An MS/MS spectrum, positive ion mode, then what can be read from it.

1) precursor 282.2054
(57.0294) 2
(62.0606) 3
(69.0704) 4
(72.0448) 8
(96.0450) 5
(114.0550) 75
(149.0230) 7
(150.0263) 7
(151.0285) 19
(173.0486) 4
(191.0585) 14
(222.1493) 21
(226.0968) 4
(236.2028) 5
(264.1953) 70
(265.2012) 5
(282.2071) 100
The ion is C16H28NO3+. Retention time: 507 s.

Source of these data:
Organisms in the study include: Bacteria, Fungi
Instrument: Q Exactive Plus
Setting: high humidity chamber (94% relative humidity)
Material: building material coupon swab
Dataset: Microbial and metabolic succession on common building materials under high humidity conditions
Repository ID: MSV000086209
